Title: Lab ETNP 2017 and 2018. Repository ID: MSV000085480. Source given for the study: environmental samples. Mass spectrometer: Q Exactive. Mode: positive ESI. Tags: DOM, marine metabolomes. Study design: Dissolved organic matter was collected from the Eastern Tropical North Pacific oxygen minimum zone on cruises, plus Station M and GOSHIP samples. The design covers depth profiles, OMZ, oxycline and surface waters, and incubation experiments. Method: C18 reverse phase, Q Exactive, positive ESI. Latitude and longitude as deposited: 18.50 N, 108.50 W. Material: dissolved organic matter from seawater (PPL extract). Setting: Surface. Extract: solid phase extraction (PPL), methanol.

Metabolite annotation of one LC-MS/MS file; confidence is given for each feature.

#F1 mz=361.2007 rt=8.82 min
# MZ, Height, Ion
81.0700, 18, C6H9+
93.0700, 18, C7H9+
95.0856, 18, C7H11+
105.0700, 13, C8H9+
107.0852, 23, C8H11+
109.1012, 16, C8H13+
119.0856, 21, C9H11+
123.0805, 13, C8H11O+
127.0389, 40, C6H7O3+
131.0858, 14, C10H11+
133.1012, 16, 
145.1013, 15, 
149.0961, 13, C10H13O+
157.1018, 24, C12H13+
159.0805, 14, C11H11O+
159.1172, 19, C12H15+
173.0957, 14, C12H13O+
183.1168, 13, C14H15+
255.1387, 16, C17H19O2+
269.1536, 19, C18H21O2+
283.1694, 13, C19H23O2+
297.1855, 25, C20H25O2+
315.1954, 19, C20H27O3+
325.1792, 13, C21H25O3+
343.1536, 19, 
343.1902, 38, C21H27O4+
343.2267, 17, 
361.2000, 100, C21H29O5+ precursor
Interpretation: The ion is C21H29O5+. Estimated probability 1.00.

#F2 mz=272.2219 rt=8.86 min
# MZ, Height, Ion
81.0700, 8, C6H9+
83.0856, 5, C6H11+
95.0855, 14, C7H11+
109.1012, 11, C8H13+
121.1011, 8, 
135.1168, 9, C10H15+
138.1277, 6, C9H16N+
152.1433, 8, C10H18N+
166.1591, 5, C11H20N+
191.1794, 8, C14H23+
208.2060, 21, C14H26N+
209.1900, 5, C14H25O+
226.2164, 4, C14H28NO+
236.2006, 5, C15H26NO+
254.2115, 100, C15H28NO2+
Interpretation: Ion C15H30NO3+, likely [M+H]+ of C15H29NO3; structure open. Estimated probability 0.98.
Ranked candidates for C15H29NO3 [M+H]+: 15-amino-15-oxopentadecanoic acid, NC(=O)CCCCCCCCCCCCCC(=O)O (in silico) (0.16); none of these (0.84)

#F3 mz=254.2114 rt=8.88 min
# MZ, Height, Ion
81.0700, 19, C6H9+
83.0857, 16, C6H11+
85.1012, 7, C6H13+
93.0700, 14, C7H9+
95.0492, 5, C6H7O+
95.0855, 35, C7H11+
97.0647, 9, C6H9O+
97.1012, 9, C7H13+
107.0855, 11, C8H11+
109.1012, 28, C8H13+
111.0805, 7, C7H11O+
121.1013, 15, 
123.1169, 8, C9H15+
124.1120, 10, C8H14N+
135.1167, 24, C10H15+
138.1278, 16, C9H16N+
145.1012, 5, 
149.1326, 8, C11H17+
152.1433, 19, C10H18N+
166.1592, 9, C11H20N+
191.1796, 16, C14H23+
208.2061, 46, C14H26N+
209.1905, 7, C14H25O+
218.1911, 9, C15H24N+
226.2171, 8, C14H28NO+
236.2014, 6, C15H26NO+
237.1481, 6, 
254.2116, 100, C15H28NO2+ precursor
Interpretation: The ion is C15H28NO2+. Estimated probability 0.99.

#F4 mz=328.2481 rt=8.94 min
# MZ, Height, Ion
81.0700, 4, 
95.0855, 5, 
99.0803, 5, 
123.0803, 5, C8H11O+
140.1069, 28, C8H14NO+
141.0909, 4, 
158.1176, 100, C8H16NO2+
176.1281, 43, C8H18NO3+
310.2378, 12, C18H32NO3+
328.2483, 29, C18H34NO4+ precursor
Interpretation: C18H33NO4, [M+H]+: CC(C)CC1NC(=O)CCCCCCCC(C)OC(=O)CC1O or an isomer (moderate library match).

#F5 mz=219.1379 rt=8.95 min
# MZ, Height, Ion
81.0700, 2, C6H9+
91.0542, 2, C7H7+
105.0700, 3, C8H9+
107.0856, 4, C8H11+
109.0649, 3, C7H9O+
117.0698, 2, C9H9+
119.0854, 3, C9H11+
121.0646, 3, C8H9O+
121.1010, 3, 
131.0857, 6, C10H11+
133.1012, 4, 
135.0798, 4, C9H11O+
145.1010, 6, 
159.0809, 4, C11H11O+
159.1170, 7, C12H15+
161.0959, 2, C11H13O+
163.0753, 16, C10H11O2+
163.1119, 2, C11H15O+
173.0957, 4, C12H13O+
173.1327, 13, C13H17+
177.0908, 3, C11H13O2+
177.1272, 5, C12H17O+
183.1167, 3, C14H15+
191.1427, 2, C13H19O+
201.0908, 2, 
201.1270, 5, C14H17O+
201.1640, 2, 
219.1379, 100, C14H19O2+ precursor
Interpretation: The ion is C14H19O2+. Estimated probability 1.00.

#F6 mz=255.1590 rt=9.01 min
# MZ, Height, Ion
81.0698, 4, C6H9+
95.0855, 5, C7H11+
107.0855, 4, C8H11+
109.1013, 5, C8H13+
121.1012, 5, 
125.0233, 28, C6H5O3+
125.0959, 7, C8H13O+
137.0960, 5, C9H13O+
143.0338, 15, C6H7O4+
145.1010, 5, 
147.1169, 11, C11H15+
153.0909, 14, C9H13O2+
159.1166, 6, C12H15+
167.1430, 9, C11H19O+
181.0859, 81, C10H13O3+
195.1377, 12, C12H19O2+
199.0964, 100, C10H15O4+
209.1533, 5, C13H21O2+
214.2159, 5, 
237.1479, 9, C14H21O3+
237.1845, 8, 
255.1590, 18, C14H23O4+ precursor
Interpretation: The ion is C14H23O4+. Estimated probability 0.99.

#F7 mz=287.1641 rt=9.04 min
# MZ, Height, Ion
81.0700, 17, C6H9+
95.0854, 20, C7H11+
105.0699, 13, C8H9+
107.0855, 14, C8H11+
109.1012, 14, C8H13+
119.0854, 17, C9H11+
133.1012, 14, 
145.1011, 21, 
157.1012, 19, C12H13+
159.1172, 21, C12H15+
161.0961, 13, C11H13O+
171.0800, 16, C12H11O+
171.1170, 19, C13H15+
173.0968, 22, C12H13O+
173.1321, 18, C13H17+
183.1166, 13, C14H15+
185.0964, 12, C13H13O+
185.1326, 34, C14H17+
187.1118, 16, C13H15O+
199.1485, 19, C15H19+
201.1267, 18, C14H17O+
223.1481, 17, C17H19+
227.1059, 16, C15H15O2+
227.1427, 23, C16H19O+
229.1229, 13, C15H17O2+
241.1592, 31, C17H21O+
269.1538, 41, C18H21O2+
287.1636, 100, C18H23O3+ precursor
Interpretation: The ion is C18H23O3+. Estimated probability 1.00.

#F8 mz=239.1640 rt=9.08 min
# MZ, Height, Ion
81.0699, 7, C6H9+
85.0648, 38, C5H9O+
93.0697, 5, C7H9+
95.0855, 9, C7H11+
105.0700, 6, C8H9+
107.0855, 7, C8H11+
109.0648, 22, C7H9O+
109.1011, 10, C8H13+
119.0857, 9, C9H11+
121.1010, 8, 
123.0804, 15, C8H11O+
133.1011, 8, 
135.0804, 5, C9H11O+
137.0960, 41, C9H13O+
147.1165, 6, C11H15+
151.0753, 17, C9H11O2+
161.0956, 4, C11H13O+
163.1109, 4, C11H15O+
165.0908, 4, C10H13O2+
179.1069, 19, C11H15O2+
179.1423, 9, C12H19O+
181.1219, 5, C11H17O2+
193.1220, 49, C12H17O2+
193.1584, 6, C13H21O+
203.1428, 4, C14H19O+
221.1172, 6, 
221.1535, 42, C14H21O2+
239.1637, 100, C14H23O3+ precursor
Interpretation: Ion C14H23O3+, likely [M+H]+ of C14H22O3; structure open. Estimated probability 0.97.

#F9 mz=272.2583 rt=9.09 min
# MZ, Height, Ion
86.0602, 7, C4H8NO+
100.0757, 16, C5H10NO+
237.1853, 5, 
254.2478, 100, C16H32NO+
272.2586, 37, C16H34NO2+ precursor
Interpretation: Ion C16H34NO2+, likely [M+H]+ of C16H33NO2; structure open. Estimated probability 0.80.
Ranked candidates for C16H33NO2 [M+H]+: CCCCCCCCCCCCN1CCOC(O)C1 (in silico) (0.11); none of these (0.89)

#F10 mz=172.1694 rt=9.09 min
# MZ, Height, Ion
83.0861, 1, C6H11+
86.0603, 1, C4H8NO+
88.0757, 22, C4H10NO+
89.9396, 1, 
102.0912, 13, C5H12NO+
109.1013, 3, C8H13+
113.0597, 1, 
116.1070, 3, C6H14NO+
125.9609, 2, 
130.9665, 3, 
131.0854, 3, 
148.9770, 8, 
157.0970, 1, 
172.1696, 100, C10H22NO+ precursor
Interpretation: Ion C10H22NO+, likely [M+H]+ of C10H21NO; structure open. Estimated probability 0.98.
Ranked candidates for C10H21NO [M+H]+: Decanamide, CCCCCCCCCC(N)=O (0.12); N,N-Dimethyloctanamide, CCCCCCCC(=O)N(C)C (0.07); none of these (0.81)

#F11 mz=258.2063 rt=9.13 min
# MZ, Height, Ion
81.0699, 12, C6H9+
83.0855, 9, C6H11+
93.0698, 5, C7H9+
95.0854, 11, C7H11+
97.1011, 6, C7H13+
107.0854, 10, C8H11+
121.1011, 8, 
163.1479, 25, C12H19+
173.1323, 10, C13H17+
180.1745, 29, C12H22N+
181.1584, 12, C12H21O+
198.1850, 5, C12H24NO+
208.1694, 7, C13H22NO+
226.1800, 100, C13H24NO2+
Interpretation: The ion is C14H28NO3+. Estimated probability 1.00.

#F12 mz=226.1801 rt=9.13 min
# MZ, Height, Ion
79.0544, 8, C6H7+
81.0700, 33, C6H9+
83.0856, 30, C6H11+
91.0542, 10, C7H7+
93.0699, 13, C7H9+
95.0855, 29, C7H11+
97.0649, 8, C6H9O+
97.1012, 19, C7H13+
100.0757, 7, C5H10NO+
107.0855, 23, C8H11+
109.1012, 6, C8H13+
110.0965, 6, C7H12N+
111.0804, 9, C7H11O+
114.0913, 5, C6H12NO+
121.1011, 21, 
124.1120, 10, C8H14N+
131.0857, 5, C10H11+
135.1167, 5, C10H15+
138.1277, 7, C9H16N+
162.0074, 5, 
163.1481, 37, C12H19+
173.1325, 10, C13H17+
180.1746, 83, C12H22N+
181.1586, 13, C12H21O+
190.1589, 5, C13H20N+
198.1851, 11, 
208.1695, 8, C13H22NO+
226.1802, 100, C13H24NO2+ precursor
Interpretation: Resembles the [M+H-H2O]+ spectrum of Brassylic acid (O=C(O)CCCCCCCCCCCC(=O)O, m/z 227.1642); the precursor differs by +HN -O. Ion formula C13H24NO2+. Suggests O replaced by NH (such as acid to amide). Treat the relationship as a lead only. May be an in-source fragment of F11.
